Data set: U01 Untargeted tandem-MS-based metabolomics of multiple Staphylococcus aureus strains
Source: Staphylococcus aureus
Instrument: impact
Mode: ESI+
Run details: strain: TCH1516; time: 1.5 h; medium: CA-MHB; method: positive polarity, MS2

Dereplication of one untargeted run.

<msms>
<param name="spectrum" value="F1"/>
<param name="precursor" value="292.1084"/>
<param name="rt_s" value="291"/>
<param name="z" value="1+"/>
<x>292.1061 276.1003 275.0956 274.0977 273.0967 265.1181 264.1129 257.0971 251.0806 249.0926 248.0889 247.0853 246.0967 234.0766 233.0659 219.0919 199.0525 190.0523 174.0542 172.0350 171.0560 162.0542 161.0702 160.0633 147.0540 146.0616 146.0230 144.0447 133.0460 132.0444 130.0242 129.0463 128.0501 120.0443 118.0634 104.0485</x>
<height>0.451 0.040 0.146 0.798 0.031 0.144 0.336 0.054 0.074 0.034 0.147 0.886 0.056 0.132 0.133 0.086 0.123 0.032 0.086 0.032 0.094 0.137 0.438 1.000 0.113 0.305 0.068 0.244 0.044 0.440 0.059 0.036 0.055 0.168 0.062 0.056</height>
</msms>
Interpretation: Likely formula C17H13N3O2 ([M+H]+, ion C17H14N3O2+).
Assigned peaks: 292.1061 = precursor; 274.0977 = C17H12N3O+ (H2O lost); 264.1129 = C16H14N3O+ (CO lost); 251.0806 = C15H11N2O2+ (C2H3N lost); 247.0853 = C16H11N2O+ (CH3NO lost); 219.0919 = C15H11N2+ (C2H3NO2 lost); 174.0542 = C10H8NO2+; 171.0560 = C10H7N2O+; 162.0542 = C9H8NO2+; 161.0702 = C9H9N2O+; 147.0540 = C8H7N2O+; 144.0447 = C9H6NO+; 132.0444 = C8H6NO+; 128.0501 = C9H6N+; 120.0443 = C7H6NO+; 104.0485 = C7H6N+

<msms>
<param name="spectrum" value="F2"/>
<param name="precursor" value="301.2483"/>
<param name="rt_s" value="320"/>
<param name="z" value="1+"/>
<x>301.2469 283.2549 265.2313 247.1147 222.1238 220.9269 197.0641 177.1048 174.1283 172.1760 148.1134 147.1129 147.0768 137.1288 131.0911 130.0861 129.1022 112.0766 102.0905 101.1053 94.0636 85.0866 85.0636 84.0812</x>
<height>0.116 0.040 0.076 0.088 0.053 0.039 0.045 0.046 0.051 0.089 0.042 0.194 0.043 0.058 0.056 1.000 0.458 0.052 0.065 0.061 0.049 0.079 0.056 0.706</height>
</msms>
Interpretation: C16H32N2O3, [M+H]+: Lys-C10:0 or an isomer (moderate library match). CCCCCCCCCC(=O)NC(CCCCN)C(=O)O Ambiguous: C10:0 N-Acyl Lysine (CCCCCCCCCC(=O)NCCCCC(N)C(=O)O) fits too.
Assigned peaks: 301.2469 = precursor; 147.1129 = C6H15N2O2+; 130.0861 = C6H12NO2+; 129.1022 = C6H13N2O+; 112.0766 = C6H10NO+; 102.0905 = C5H12NO+; 85.0636 = C5H9O+; 84.0812 = C5H10N+

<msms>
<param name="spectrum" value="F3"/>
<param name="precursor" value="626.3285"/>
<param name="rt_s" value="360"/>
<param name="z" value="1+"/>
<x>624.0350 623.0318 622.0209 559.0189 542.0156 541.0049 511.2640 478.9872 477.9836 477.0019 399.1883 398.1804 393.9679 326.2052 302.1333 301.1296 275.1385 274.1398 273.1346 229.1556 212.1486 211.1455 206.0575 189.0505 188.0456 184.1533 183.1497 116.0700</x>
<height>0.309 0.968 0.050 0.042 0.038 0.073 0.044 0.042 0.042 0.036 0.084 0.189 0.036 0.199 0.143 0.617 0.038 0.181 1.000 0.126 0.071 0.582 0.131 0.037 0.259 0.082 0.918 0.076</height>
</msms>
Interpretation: Likely formula C31H43N7O7 ([M+H]+, ion C31H44N7O7+).
Assigned peaks: 229.1556 = C11H21N2O3+; 188.0456 = C9H6N3O2+; 183.1497 = C10H19N2O+; 116.0700 = C5H10NO2+

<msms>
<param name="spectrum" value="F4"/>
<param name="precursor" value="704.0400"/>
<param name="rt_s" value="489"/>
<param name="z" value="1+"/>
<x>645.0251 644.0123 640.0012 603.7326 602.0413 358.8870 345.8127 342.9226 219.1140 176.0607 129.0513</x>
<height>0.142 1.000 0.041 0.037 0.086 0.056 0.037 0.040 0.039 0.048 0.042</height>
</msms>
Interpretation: C19H22ClF3N3O20+ fits the precursor and fragments; [M+H]+ of C19H21ClF3N3O20. Structure not assigned.
Assigned peaks: 644.0123 = C18H18ClF3NO19+ (CH4N2O lost); 640.0012 = C18H17ClF2NO20+ (CH5FN2 lost); 358.8870 = C2ClN2O17+; 176.0607 = C9H7FN3+
